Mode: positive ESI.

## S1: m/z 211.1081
72.081 = 999 (C4H10N+); 122.097 = 711 (C8H12N+ (loss of C2H3NO3)); 211.108 = 357 (C10H15N2O3+ precursor); 152.034 = 342 (C7H6NO3+ (loss of C3H9N)); 139.123 = 336 (C8H15N2+ (loss of C2O3)); 150.092 = 324 (C9H12NO+ (loss of CH3NO2)); 120.081 = 292 (C8H10N+ (loss of C2H5NO3)); 89.060 = 238 (C4H9O2+); 167.118 = 234 (C9H15N2O+ (loss of CO2)); 122.024 = 198 (C6H4NO2+ (loss of C4H11NO)); 194.082 = 159 (C10H12NO3+ (loss of NH3)); 195.123 = 128; 87.044 = 116 (C4H7O2+); 70.065 = 109 (C4H8N+)
Annotation: C10H15N2O3+; most likely C10H14N2O3 as [M+H]+. No structure assigned. Estimated probability 0.88. Eluted at 1.5 min.
Ranked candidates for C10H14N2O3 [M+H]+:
  0.12 NCCCCn1c(C=O)ccc1C(=O)O (in silico)
  0.88 not listed

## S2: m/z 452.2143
166.086 = 999 (C9H12NO2+); 120.081 = 632 (C8H10N+); 70.065 = 383 (C4H8N+); 115.087 = 284 (C5H11N2O+); 113.071 = 240 (C5H9N2O+); 226.118 = 225 (C10H16N3O3+); 252.098 = 176 (C11H14N3O4+); 269.124 = 142 (C11H17N4O4+); 102.055 = 133 (C4H8NO2+); 114.055 = 117 (C5H8NO2+); 167.090 = 96; 270.108 = 88 (C11H16N3O5+); 417.177 = 69 (C20H25N4O6+ (loss of H2O + NH3)); 208.108 = 61 (C10H14N3O2+)
Annotation: C20H30N5O7+; most likely C20H29N5O7 as [M+H]+. No structure assigned. Estimated probability 1.00. Eluted at 1.9 min.
Ranked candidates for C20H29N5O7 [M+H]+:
  0.22 NC(=O)NCCCC(NC(=O)C(N)CCC(=O)O)C(=O)NC(Cc1ccccc1)C(=O)O (in silico)
  0.78 not listed

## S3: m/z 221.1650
86.097 = 999 (C5H12N+); 221.165 = 713 (C13H21N2O+ precursor); 204.139 = 438 (C13H18NO+ (loss of NH3)); 91.054 = 222 (C7H7+); 120.081 = 160 (C8H10N+); 90.977 = 130; 103.123 = 58 (C5H15N2+); 107.049 = 47 (C7H7O+); 87.100 = 47; 176.071 = 45; 119.050 = 42 (C8H7O+); 205.141 = 34; 158.061 = 27; 89.060 = 26
Annotation: C13H21N2O+; most likely C13H20N2O as [M+H]+. No structure assigned. Estimated probability 0.99. Eluted at 1.9 min.
Ranked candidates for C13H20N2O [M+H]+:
  0.23 N-(5-aminopentyl)-2-phenylacetamide, NCCCCCNC(=O)Cc1ccccc1 (in silico)
  0.77 not listed

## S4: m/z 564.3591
89.060 = 999 (C4H9O2+); 133.086 = 626 (C6H13O3+); 70.065 = 205; 177.112 = 153 (C8H17O4+); 91.892 = 122; 86.097 = 117; 120.081 = 101; 129.102 = 99; 84.081 = 94; 355.705 = 75; 87.044 = 74 (C4H7O2+); 369.907 = 73; 167.215 = 69; 221.140 = 68
Annotation: Ion formula C24H54NO13+; adduct and structure open. Estimated probability 0.99. Eluted at 2.7 min.

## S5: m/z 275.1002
275.100 = 999 (C12H16N2NaO4+ precursor); 128.032 = 276 (C3H7NNaO3+); 86.096 = 133 (C5H12N+); 129.102 = 71 (C6H13N2O+); 115.086 = 64 (C5H11N2O+); 142.063 = 52 (C8H9NNa+); 188.068 = 46 (C9H11NNaO2+ (loss of C3H5NO2)); 132.102 = 40 (C6H14NO2+); 143.082 = 35 (C6H11N2O2+); 112.991 = 30; 72.081 = 27 (C4H10N+); 60.045 = 27 (C2H6NO+); 144.066 = 25 (C6H10NO3+); 84.081 = 25 (C5H10N+)
Annotation: C12H16N2NaO4+; most likely C12H16N2O4 as [M+Na]+. No structure assigned. Likely class: Carboxylic acids and derivatives. Estimated probability 0.97. Eluted at 0.9 min.
Ranked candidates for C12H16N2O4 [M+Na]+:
  0.17 H-Phe-Ser-OH, NC(Cc1ccccc1)C(=O)NC(CO)C(=O)O
  0.11 Ser-phe, NC(CO)C(=O)NC(Cc1ccccc1)C(=O)O
  0.72 not listed

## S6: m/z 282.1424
282.142 = 999 (C11H21N3NaO4+ precursor); 89.060 = 287 (C4H9O2+); 133.086 = 145 (C6H13O3+); 87.044 = 106 (C4H7O2+); 259.040 = 85; 222.153 = 68; 264.045 = 65; 200.202 = 62
Annotation: C11H21N3NaO4+; most likely C11H21N3O4 as [M+Na]+. No structure assigned. Likely class: Carboxylic acids and derivatives. Another ion of the same compound would help confirm this. Estimated probability 0.93. Eluted at 1.9 min.

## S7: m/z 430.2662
86.096 = 999 (C5H12N+); 242.150 = 331 (C11H20N3O3+); 70.065 = 144 (C4H8N+); 131.118 = 141 (C6H15N2O+); 84.081 = 115 (C5H10N+); 90.977 = 107; 129.102 = 96 (C6H13N2O+); 226.951 = 90; 91.891 = 83; 118.086 = 78 (C5H12NO2+); 72.081 = 72 (C4H10N+); 158.964 = 64; 243.153 = 57; 262.857 = 55
Annotation: C19H36N5O6+; most likely C19H35N5O6 as [M+H]+. No structure assigned. Estimated probability 0.91. Eluted at 1.9 min.
Ranked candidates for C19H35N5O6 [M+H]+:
  0.24 CC(C)CC(N)C(=O)NC(CCC(N)=O)C(=O)NC(C)C(=O)NC(C(=O)O)C(C)C
  0.15 CCC(C)C(N)C(=O)NC(CCC(N)=O)C(=O)NC(C)C(=O)NC(C(=O)O)C(C)C (in silico)
  0.61 not listed

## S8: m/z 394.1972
72.081 = 999 (C4H10N+); 166.086 = 461 (C9H12NO2+); 86.097 = 374 (C5H12N+); 120.081 = 339 (C8H10N+); 201.124 = 256 (C9H17N2O3+); 183.113 = 254 (C9H15N2O2+); 211.108 = 175 (C10H15N2O3+); 117.103 = 165 (C5H13N2O+); 228.135 = 165 (C10H18N3O3+); 70.066 = 165 (C4H8N+); 185.166 = 164 (C10H21N2O+); 84.081 = 137 (C5H10N+); 129.103 = 121 (C6H13N2O+); 84.045 = 88 (C4H6NO+)
Annotation: C19H28N3O6+; most likely C19H27N3O6 as [M+H]+. No structure assigned. Estimated probability 0.98. Eluted at 2.4 min.
Ranked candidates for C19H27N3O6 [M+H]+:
  0.47 Val-Glu-Phe, CC(C)C(N)C(=O)NC(CCC(=O)O)C(=O)NC(Cc1ccccc1)C(=O)O
  0.18 Glu-Val-Phe, CC(C)C(NC(=O)C(N)CCC(=O)O)C(=O)NC(Cc1ccccc1)C(=O)O
  0.35 not listed

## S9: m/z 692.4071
89.060 = 999 (C4H9O2+); 133.086 = 568 (C6H13O3+); 87.044 = 366 (C4H7O2+); 99.044 = 224 (C5H7O2+); 177.112 = 167 (C8H17O4+); 111.044 = 151 (C6H7O2+); 155.070 = 138 (C8H11O3+); 69.034 = 133 (C4H5O+); 129.055 = 125 (C6H9O3+); 83.049 = 98 (C5H7O+); 86.096 = 88; 70.065 = 81; 125.060 = 78 (C7H9O2+); 173.081 = 76 (C8H13O4+)
Annotation: C30H62NO16+; most likely C30H58O16 as [M+NH4]+. No structure assigned. Estimated probability 0.94. Eluted at 2.8 min.
Ranked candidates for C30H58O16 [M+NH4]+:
  0.13 OCCOCCOCCOCCOCCOCCOC1COC2C(OCCOCCOCCOCCOCCOCCO)COC12 (in silico)
  0.05 O=C(O)CCCCC(=O)OCCOCCOCCOCCOCCOCCOCCOCCOCCOCCOCCOCCO
  0.03 O=C(CCCCC(=O)OCCOCCOCCOCCOCCOCCO)OCCOCCOCCOCCOCCOCCO (in silico)
  0.79 not listed

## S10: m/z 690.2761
230.114 = 999 (C9H16N3O4+); 70.065 = 558 (C4H8N+); 72.081 = 301 (C4H10N+); 330.130 = 130 (C13H20N3O7+); 213.087 = 116 (C9H13N2O4+); 133.061 = 89 (C4H9N2O3+); 215.103 = 67 (C9H15N2O4+); 231.117 = 57; 104.053 = 35; 426.677 = 29; 353.810 = 25; 391.029 = 24; 349.203 = 24; 678.743 = 24
Annotation: Ion formula C27H44N7O12S+; adduct and structure open. Estimated probability 0.98. Eluted at 2.0 min.

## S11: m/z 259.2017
86.096 = 999 (C5H12N+); 146.118 = 270 (C7H16NO2+); 123.081 = 106 (C8H11O+); 120.081 = 91 (C8H10N+); 97.065 = 82 (C6H9O+); 95.086 = 67 (C7H11+); 100.039 = 56 (C4H6NO2+); 69.070 = 56 (C5H9+); 101.023 = 45 (C4H5O3+); 74.977 = 42; 109.065 = 41 (C7H9O+); 108.955 = 40; 65.089 = 38
Annotation: C13H27N2O3+; most likely C13H26N2O3 as [M+H]+. No structure assigned. Estimated probability 0.96. Eluted at 2.9 min.
Ranked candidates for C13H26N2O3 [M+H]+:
  0.17 Leu-leu-ome, COC(=O)C(CC(C)C)NC(=O)C(N)CC(C)C
  0.83 not listed

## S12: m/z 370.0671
370.067 = 999 (C15H14F2N3O4S+ precursor); 138.055 = 654; 110.060 = 571 (C6H8NO+); 170.027 = 548 (C7H8NO2S+); 126.055 = 430 (C6H8NO2+); 201.048 = 236; 156.066 = 166; 337.086 = 77; 181.041 = 75; 139.063 = 71; 108.044 = 62 (C6H6NO+); 127.058 = 59; 124.076 = 56; 86.096 = 56
Annotation: C15H14F2N3O4S+; most likely C15H13F2N3O4S as [M+H]+. No structure assigned. Estimated probability 0.96. Eluted at 2.7 min.
Ranked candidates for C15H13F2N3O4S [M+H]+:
  0.30 COc1c(CS(=O)c2nc3ccc(OC(F)F)cc3[nH]2)[nH]ccc1=O
  0.03 COc1c(CSc2nc3cc(O)c(OC(F)F)cc3[nH]2)[nH]ccc1=O (in silico)
  0.67 not listed

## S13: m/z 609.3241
129.102 = 999 (C6H13N2O+); 86.096 = 408 (C5H12N+); 84.081 = 387 (C5H10N+); 173.129 = 381 (C8H17N2O2+); 226.119 = 273 (C10H16N3O3+); 70.065 = 236 (C4H8N+); 244.129 = 182 (C10H18N3O4+); 201.124 = 107 (C9H17N2O3+); 136.076 = 99 (C8H10NO+); 72.081 = 99 (C4H10N+); 110.071 = 85 (C5H8N3+); 386.220 = 70 (C20H28N5O3+); 91.892 = 69; 104.053 = 69
Annotation: C28H45N6O9+; most likely C28H44N6O9 as [M+H]+. No structure assigned. Estimated probability 0.96. Eluted at 2.4 min.

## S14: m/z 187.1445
114.092 = 999 (C6H12NO+ (loss of C3H7NO)); 131.118 = 805 (C6H15N2O+ (loss of C3H4O)); 128.107 = 469 (C7H14NO+ (loss of C2H5NO)); 86.096 = 355 (C5H12N+); 72.081 = 306 (C4H10N+); 145.134 = 258 (C7H17N2O+ (loss of C2H2O)); 187.144 = 215 (C9H19N2O2+ precursor); 132.102 = 156 (C6H14NO2+ (loss of C3H5N)); 143.118 = 105 (C7H15N2O+ (loss of C2H4O)); 163.940 = 90; 105.935 = 68; 113.107 = 65 (C6H13N2+ (loss of C3H6O2)); 115.095 = 64; 170.154 = 62
Annotation: Ion formula C9H19N2O2+; adduct and structure open. Estimated probability 1.00. Eluted at 0.7 min.

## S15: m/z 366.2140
251.150 = 999 (C12H19N4O2+); 223.155 = 876 (C11H19N4O+); 110.071 = 797 (C5H8N3+); 178.134 = 227 (C10H16N3+); 86.096 = 135 (C5H12N+); 252.154 = 133; 138.066 = 111 (C6H8N3O+); 224.159 = 103; 90.977 = 79; 366.212 = 78 (C17H28N5O4+ precursor); 116.071 = 72 (C5H10NO2+); 206.129 = 62 (C11H16N3O+); 257.957 = 41; 229.155 = 38
Annotation: C17H28N5O4+; most likely C17H27N5O4 as [M+H]+. No structure assigned. Estimated probability 0.99. Eluted at 1.1 min.
Ranked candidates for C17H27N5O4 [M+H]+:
  0.44 CC(C)CC(NC(=O)C(N)Cc1cnc[nH]1)C(=O)N1CCCC1C(=O)O
  0.16 CCC(C)C(NC(=O)C(N)Cc1cnc[nH]1)C(=O)N1CCCC1C(=O)O
  0.40 not listed

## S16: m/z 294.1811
120.081 = 999 (C8H10N+); 147.077 = 751 (C5H11N2O3+); 84.081 = 730 (C5H10N+); 130.050 = 440 (C5H8NO3+); 129.102 = 207 (C6H13N2O+); 294.181 = 126 (C15H24N3O3+ precursor); 121.084 = 90; 277.118 = 82; 147.113 = 69 (C6H15N2O2+); 84.044 = 65 (C4H6NO+); 277.154 = 52 (C15H21N2O3+ (loss of NH3)); 165.102 = 50 (C9H13N2O+); 262.071 = 49; 216.066 = 48
Annotation: Ion formula C15H24N3O3+; adduct and structure open. Likely class: Carboxylic acids and derivatives. Estimated probability 1.00. Eluted at 0.5 min.

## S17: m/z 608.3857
89.060 = 999 (C4H9O2+); 133.086 = 569 (C6H13O3+); 70.065 = 220; 177.112 = 165 (C8H17O4+); 86.096 = 136; 72.081 = 111; 129.102 = 105; 87.044 = 84 (C4H7O2+); 84.081 = 81; 311.841 = 68; 413.194 = 68; 594.572 = 63; 304.181 = 63; 288.708 = 59
Annotation: Ion formula C26H58NO14+; adduct and structure open. Estimated probability 1.00. Eluted at 2.8 min.

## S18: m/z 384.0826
384.082 = 999 (C16H16F2N3O4S+ precursor); 92.049 = 824 (C6H6N+); 152.071 = 781 (C8H10NO2+); 184.043 = 728 (C8H10NO2S+); 122.060 = 689 (C7H8NO+); 140.071 = 293 (C7H10NO2+); 138.055 = 181 (C7H8NO2+); 351.103 = 108 (C16H15F2N3O4+•); 170.081 = 94; 91.891 = 61; 181.023 = 56; 155.120 = 55; 123.064 = 53; 153.074 = 50
Annotation: C16H16F2N3O4S+; most likely C16H15F2N3O4S as [M+H]+. No structure assigned. Estimated probability 0.92. Eluted at 2.9 min.
Ranked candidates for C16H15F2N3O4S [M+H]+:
  0.16 COc1ccnc(CSn2cnc3c2CCC2=C3OC(F)(F)O2)c1OC
  0.09 COc1ccnc(CSc2nc3cc(OC(F)F)c(O)cc3[nH]2)c1OC (in silico)
  0.04 Pantoprazole, COc1ccnc(CS(=O)c2nc3cc(OC(F)F)ccc3[nH]2)c1OC
  0.71 not listed

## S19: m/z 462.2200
86.096 = 999 (C5H12N+); 260.088 = 777 (C9H14N3O6+); 143.118 = 545 (C7H15N2O+); 203.067 = 423 (C7H11N2O5+); 345.177 = 265 (C14H25N4O6+); 327.166 = 223; 171.113 = 175 (C8H15N2O2+); 175.071 = 159 (C6H11N2O4+); 60.045 = 145 (C2H6NO+); 70.065 = 112 (C4H8N+); 157.061 = 98 (C6H9N2O3+); 301.822 = 91; 229.833 = 87; 88.039 = 86 (C3H6NO2+)
Annotation: C18H32N5O9+; most likely C18H31N5O9 as [M+H]+. No structure assigned. Estimated probability 0.97. Eluted at 0.9 min.

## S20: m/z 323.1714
306.145 = 999 (C15H20N3O4+ (loss of NH3)); 120.081 = 859 (C8H10N+); 113.071 = 770 (C5H9N2O+); 166.086 = 688 (C9H12NO2+); 70.065 = 472 (C4H8N+); 289.118 = 426; 243.113 = 395 (C14H15N2O2+ (loss of CH8N2O2)); 115.087 = 367 (C5H11N2O+); 307.148 = 194; 260.139 = 182 (C14H18N3O2+ (loss of CH5NO2)); 141.066 = 160 (C6H9N2O2+); 121.084 = 81; 215.118 = 78 (C13H15N2O+); 167.090 = 64
Annotation: C15H23N4O4+; most likely C15H22N4O4 as [M+H]+. No structure assigned. Likely class: Carboxylic acids and derivatives. Estimated probability 0.97. Eluted at 1.1 min.
Ranked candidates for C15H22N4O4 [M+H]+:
  0.21 NC(=O)NCCCC(N)C(=O)NC(Cc1ccccc1)C(=O)O (in silico)
  0.79 not listed

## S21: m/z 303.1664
86.097 = 999 (C5H12N+); 90.977 = 481; 185.165 = 449 (C10H21N2O+); 127.051 = 246 (C5H7N2O2+); 132.102 = 246 (C6H14NO2+); 72.081 = 235 (C4H10N+); 62.061 = 192 (C2H8NO+); 189.124 = 171 (C8H17N2O3+); 116.071 = 160 (C5H10NO2+); 111.117 = 144 (C8H15+); 253.881 = 140; 223.108 = 134 (C11H15N2O3+ (loss of CH8N2O2)); 84.081 = 126 (C5H10N+); 129.102 = 124 (C6H13N2O+)
Annotation: C12H23N4O5+; most likely C12H22N4O5 as [M+H]+. No structure assigned. Estimated probability 0.95. Eluted at 0.8 min.

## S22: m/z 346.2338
86.097 = 999 (C5H12N+); 199.181 = 328 (C11H23N2O+); 227.175 = 197 (C12H23N2O2+); 80.948 = 68; 233.150 = 65 (C10H21N2O4+); 200.184 = 64; 87.100 = 63; 215.139 = 53 (C10H19N2O3+); 328.223 = 43 (C16H30N3O4+ (loss of H2O)); 70.065 = 37; 211.044 = 36; 79.990 = 34; 182.924 = 33; 175.945 = 33
Annotation: C16H32N3O5+; most likely C16H31N3O5 as [M+H]+. No structure assigned. Estimated probability 0.97. Eluted at 1.7 min.

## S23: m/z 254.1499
195.113 = 999 (C10H15N2O2+ (loss of C2H5NO)); 254.150 = 442 (C12H20N3O3+ precursor); 194.129 = 125 (C10H16N3O+ (loss of C2H4O2)); 196.117 = 114; 212.139 = 96 (C10H18N3O2+ (loss of C2H2O)); 148.112 = 81 (C10H14N+); 175.123 = 76 (C11H15N2+ (loss of CH5NO3)); 167.118 = 65 (C9H15N2O+ (loss of C3H5NO2)); 113.964 = 59; 70.065 = 40; 232.927 = 39; 87.044 = 34; 89.060 = 28; 213.923 = 26
Annotation: C12H20N3O3+; most likely C12H19N3O3 as [M+H]+. No structure assigned. Likely class: Carboxylic acids and derivatives. Estimated probability 0.95. Eluted at 0.8 min.
Ranked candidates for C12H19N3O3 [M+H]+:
  0.22 CC(=O)NCCCC1NC(=O)C2CCCN2C1=O (in silico)
  0.78 not listed

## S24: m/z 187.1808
86.096 = 999 (C5H12N+); 187.181 = 576 (C10H23N2O+ precursor); 170.154 = 408 (C10H20NO+ (loss of NH3)); 103.123 = 94 (C5H15N2+ (loss of C5H8O)); 85.065 = 73 (C5H9O+); 57.070 = 66 (C4H9+); 87.100 = 55; 114.091 = 50 (C6H12NO+ (loss of C4H11N)); 171.157 = 48
Annotation: C10H23N2O+; most likely C10H22N2O as [M+H]+. No structure assigned. Estimated probability 0.99. Eluted at 1.0 min.
Ranked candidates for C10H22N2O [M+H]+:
  0.06 C5:0 Cadaverine, CCCCC(=O)NCCCCCN (in silico)
  0.05 N-(5-aminopentyl)-3-methylbutanamide, CC(C)CC(=O)NCCCCCN (in silico)
  0.89 not listed

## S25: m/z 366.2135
251.150 = 999 (C12H19N4O2+); 223.155 = 824 (C11H19N4O+); 110.071 = 679 (C5H8N3+); 178.134 = 243 (C10H16N3+); 252.154 = 127; 86.096 = 118 (C5H12N+); 138.066 = 101 (C6H8N3O+); 116.071 = 87 (C5H10NO2+); 366.214 = 81 (C17H28N5O4+ precursor); 224.159 = 78; 70.065 = 66 (C4H8N+); 206.129 = 65 (C11H16N3O+); 84.081 = 62 (C5H10N+); 229.155 = 59 (C11H21N2O3+)
Annotation: C17H28N5O4+; most likely C17H27N5O4 as [M+H]+. No structure assigned. Estimated probability 0.98. Eluted at 0.6 min.
Ranked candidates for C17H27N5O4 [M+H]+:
  0.44 CC(C)CC(NC(=O)C(N)Cc1cnc[nH]1)C(=O)N1CCCC1C(=O)O
  0.16 CCC(C)C(NC(=O)C(N)Cc1cnc[nH]1)C(=O)N1CCCC1C(=O)O
  0.40 not listed

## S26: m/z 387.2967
84.081 = 999 (C5H10N+); 387.296 = 814 (C19H39N4O4+ precursor); 183.149 = 247 (C10H19N2O+); 274.213 = 188 (C13H28N3O3+); 86.096 = 176 (C5H12N+); 129.139 = 172 (C7H17N2+); 228.207 = 117 (C12H26N3O+); 256.202 = 91 (C13H26N3O2+); 72.081 = 63 (C4H10N+); 211.144 = 62 (C11H19N2O2+); 167.154 = 55 (C10H19N2+); 89.060 = 51; 70.065 = 48 (C4H8N+); 240.097 = 44
Annotation: C19H39N4O4+; most likely C19H38N4O4 as [M+H]+. No structure assigned. Estimated probability 0.97. Eluted at 0.8 min.

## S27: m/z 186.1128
126.092 = 999 (C7H12NO+ (loss of C2H4O2)); 186.113 = 338 (C9H16NO3+ precursor); 83.086 = 104 (C6H11+); 127.095 = 75; 55.055 = 47 (C4H7+); 140.107 = 33; 168.102 = 30; 84.960 = 28; 163.940 = 25; 116.952 = 22; 109.065 = 22; 119.975 = 20
Annotation: Ion formula C9H16NO3+; adduct and structure open. Estimated probability 0.99. Eluted at 2.6 min.

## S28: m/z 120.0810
120.081 = 999 (C8H10N+ precursor); 103.054 = 215 (C8H7+ (loss of NH3)); 93.070 = 67 (C7H9+ (loss of HCN)); 91.054 = 20 (C7H7+ (loss of CH3N)); 104.058 = 14; 73.084 = 6
Annotation: Ion formula C8H10N+; adduct and structure open. Possibly formed in the source. Estimated probability 1.00. Eluted at 0.5 min.

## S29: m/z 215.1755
145.134 = 999 (C7H17N2O+ (loss of C4H6O)); 128.107 = 572 (C7H14NO+ (loss of C4H9NO)); 86.096 = 340 (C5H12N+); 215.175 = 253 (C11H23N2O2+ precursor); 142.123 = 114 (C8H16NO+ (loss of C3H7NO)); 156.138 = 113 (C9H18NO+ (loss of C2H5NO)); 72.081 = 87 (C4H10N+); 80.948 = 75; 84.960 = 69; 173.165 = 69 (C9H21N2O+ (loss of C2H2O)); 146.137 = 60; 159.149 = 52 (C8H19N2O+ (loss of C3H4O)); 176.938 = 48; 129.110 = 37
Annotation: Level 3: related to the [M+H]+ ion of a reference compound, CCC(=O)NCCCCCNC(C)=O, with +CH2 (+14.0157 Da). Likely C11H22N2O2, observed as [M+H]+. Suggests one more CH2 (methylated form or homolog). Treat the relationship as a lead only. Eluted at 2.2 min.

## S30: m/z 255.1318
255.132 = 999 (C10H20N2NaO4+ precursor); 142.048 = 497 (C4H9NNaO3+); 238.119 = 347; 195.113 = 257 (C10H15N2O2+ (loss of H5NaO2)); 211.105 = 212 (C8H16N2NaO3+ (loss of C2H4O)); 89.060 = 147 (C4H9O2+); 239.149 = 98; 133.086 = 80 (C6H13O3+); 110.071 = 65; 84.960 = 50; 158.928 = 47; 98.021 = 43 (C2H5NNaO2+); 239.122 = 43; 120.081 = 42 (C8H10N+)
Annotation: C10H20N2NaO4+; most likely C10H20N2O4 as [M+Na]+. No structure assigned. Likely class: Carboxylic acids and derivatives. Estimated probability 0.96. Eluted at 0.6 min.

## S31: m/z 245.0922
144.081 = 999 (C10H10N+); 170.060 = 302 (C11H8NO+ (loss of C2H5NO2)); 203.082 = 195 (C11H11N2O2+ (loss of C2H2O)); 245.092 = 195 (C13H13N2O3+ precursor); 130.065 = 153 (C9H8N+); 74.024 = 101 (C2H4NO2+); 145.084 = 88; 204.085 = 87; 112.112 = 75; 86.096 = 67; 221.931 = 58; 84.081 = 55; 234.043 = 49; 213.266 = 47
Annotation: Ion formula C13H13N2O3+; adduct and structure open. Estimated probability 0.98. Eluted at 1.3 min.
Ranked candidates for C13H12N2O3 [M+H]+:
  0.13 2-[2-(1H-indol-3-yl)-4-oxoazetidin-1-yl]acetic acid, O=C(O)CN1C(=O)CC1c1c[nH]c2ccccc12
  0.09 O=Cn1c2c(c3ccccc31)CC(C(=O)O)NC2
  0.78 not listed

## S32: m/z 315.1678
315.168 = 999 (C16H24N2NaO3+ precursor); 126.092 = 786 (C7H12NO+); 83.086 = 251 (C6H11+); 127.095 = 149; 55.055 = 133 (C4H7+); 91.891 = 94; 90.977 = 85; 236.128 = 77 (C13H18NO3+ (loss of C3H6NNa)); 278.139 = 70; 181.024 = 67; 196.134 = 53 (C11H18NO2+); 229.895 = 43; 77.096 = 40; 117.157 = 39
Annotation: C16H24N2NaO3+; most likely C16H24N2O3 as [M+Na]+. No structure assigned. Another ion of the same compound would help confirm this. Estimated probability 0.93. Eluted at 3.1 min.

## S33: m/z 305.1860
180.102 = 999 (C10H14NO2+); 166.086 = 270 (C9H12NO2+); 90.977 = 202; 138.092 = 130 (C8H12NO+); 245.165 = 111 (C15H21N2O+ (loss of C2H4O2)); 305.186 = 104 (C17H25N2O3+ precursor); 124.076 = 94 (C7H10NO+); 181.105 = 93; 287.139 = 67; 108.081 = 61 (C7H10N+); 95.086 = 61 (C7H11+); 168.102 = 40; 245.129 = 34; 120.081 = 29
Annotation: Ion formula C17H25N2O3+; adduct and structure open. Estimated probability 0.98. Eluted at 3.1 min.

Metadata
Organism: Homo sapiens
Mass spectrometer: Q Exactive
Preparation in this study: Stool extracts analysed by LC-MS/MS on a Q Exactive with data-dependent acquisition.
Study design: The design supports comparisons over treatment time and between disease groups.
Clinical group: ulcerative colitis
Material: feces
Time: week 0
Data set: Untargeted Metabolomics Samples UCSD
MassIVE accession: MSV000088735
